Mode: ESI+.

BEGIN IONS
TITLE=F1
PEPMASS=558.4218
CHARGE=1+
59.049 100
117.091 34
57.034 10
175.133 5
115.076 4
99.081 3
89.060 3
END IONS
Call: PPG (9), CC(O)COC(C)COC(C)COC(C)COC(C)COC(C)COC(C)COC(C)COC(C)CO; C27H56O10, [M+NH4]+. No standard was run. Class: Organooxygen compounds. Observed at 1075 s.
Assigned peaks: 175.133 = C9H19O3+ | 117.091 = C6H13O2+ | 59.049 = C3H7O+ | 57.034 = C3H5O+
Possible structures for C27H56O10 [M+NH4]+ (probability): PPG (9), CC(O)COC(C)COC(C)COC(C)COC(C)COC(C)COC(C)COC(C)COC(C)CO: 0.97 | none of these: 0.03

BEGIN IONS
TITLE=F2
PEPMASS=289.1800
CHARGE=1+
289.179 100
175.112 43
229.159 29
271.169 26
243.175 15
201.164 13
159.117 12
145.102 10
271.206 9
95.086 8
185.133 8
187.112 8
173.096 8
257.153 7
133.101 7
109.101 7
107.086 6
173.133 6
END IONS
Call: The ion is C18H25O3+. Observed at 1077 s.
Assigned peaks: 289.179 = C18H25O3+ precursor | 271.169 = C18H23O2+ | 257.153 = C17H21O2+ | 243.175 = C17H23O+ | 229.159 = C16H21O+ | 201.164 = C15H21+ | 187.112 = C13H15O+ | 185.133 = C14H17+ | 175.112 = C12H15O+ | 173.133 = C13H17+ | 173.096 = C12H13O+ | 159.117 = C12H15+ | 145.102 = C11H13+ | 133.101 = C10H13+ | 109.101 = C8H13+ | 107.086 = C8H11+ | 95.086 = C7H11+

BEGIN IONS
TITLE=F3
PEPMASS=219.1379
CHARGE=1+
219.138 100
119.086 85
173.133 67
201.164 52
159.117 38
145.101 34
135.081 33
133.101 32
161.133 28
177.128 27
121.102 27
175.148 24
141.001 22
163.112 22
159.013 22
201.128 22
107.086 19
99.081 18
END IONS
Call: The ion is C14H19O2+. Observed at 1078 s.
Assigned peaks: 219.138 = C14H19O2+ precursor | 201.128 = C14H17O+ | 177.128 = C12H17O+ | 175.148 = C13H19+ | 173.133 = C13H17+ | 163.112 = C11H15O+ | 161.133 = C12H17+ | 159.117 = C12H15+ | 145.101 = C11H13+ | 135.081 = C9H11O+ | 133.101 = C10H13+ | 121.102 = C9H13+ | 119.086 = C9H11+ | 107.086 = C8H11+ | 99.081 = C6H11O+

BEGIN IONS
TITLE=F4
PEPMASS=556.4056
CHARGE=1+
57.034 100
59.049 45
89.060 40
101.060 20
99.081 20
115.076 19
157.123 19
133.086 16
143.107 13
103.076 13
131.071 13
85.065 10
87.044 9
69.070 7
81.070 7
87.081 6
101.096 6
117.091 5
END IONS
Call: Likely formula C27H54O10 ([M+NH4]+, ion C27H58NO10+). Class: Organooxygen compounds. Observed at 1083 s.
Assigned peaks: 157.123 = C9H17O2+ | 143.107 = C8H15O2+ | 133.086 = C6H13O3+ | 131.071 = C6H11O3+ | 117.091 = C6H13O2+ | 115.076 = C6H11O2+ | 103.076 = C5H11O2+ | 101.096 = C6H13O+ | 101.060 = C5H9O2+ | 99.081 = C6H11O+ | 89.060 = C4H9O2+ | 87.081 = C5H11O+ | 87.044 = C4H7O2+ | 85.065 = C5H9O+ | 81.070 = C6H9+ | 69.070 = C5H9+ | 59.049 = C3H7O+ | 57.034 = C3H5O+

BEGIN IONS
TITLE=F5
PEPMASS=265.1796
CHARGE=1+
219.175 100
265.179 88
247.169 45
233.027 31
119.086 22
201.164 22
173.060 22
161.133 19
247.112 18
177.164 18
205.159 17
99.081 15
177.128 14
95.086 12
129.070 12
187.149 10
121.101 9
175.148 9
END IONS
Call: The ion is C16H25O3+. Observed at 1084 s.
Assigned peaks: 265.179 = C16H25O3+ precursor | 247.169 = C16H23O2+ | 219.175 = C15H23O+ | 205.159 = C14H21O+ | 201.164 = C15H21+ | 187.149 = C14H19+ | 177.164 = C13H21+ | 177.128 = C12H17O+ | 175.148 = C13H19+ | 161.133 = C12H17+ | 129.070 = C10H9+ | 121.101 = C9H13+ | 119.086 = C9H11+ | 99.081 = C6H11O+ | 95.086 = C7H11+

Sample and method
Acquired on: Q Exactive HF
This injection: extract: solid-phase extraction (HLB disk), acetonitrile/water 10:90; material: river surface water; setting: river, Luxembourg monitoring; method: LC-HRMS Q Exactive HF, positive mode
Project: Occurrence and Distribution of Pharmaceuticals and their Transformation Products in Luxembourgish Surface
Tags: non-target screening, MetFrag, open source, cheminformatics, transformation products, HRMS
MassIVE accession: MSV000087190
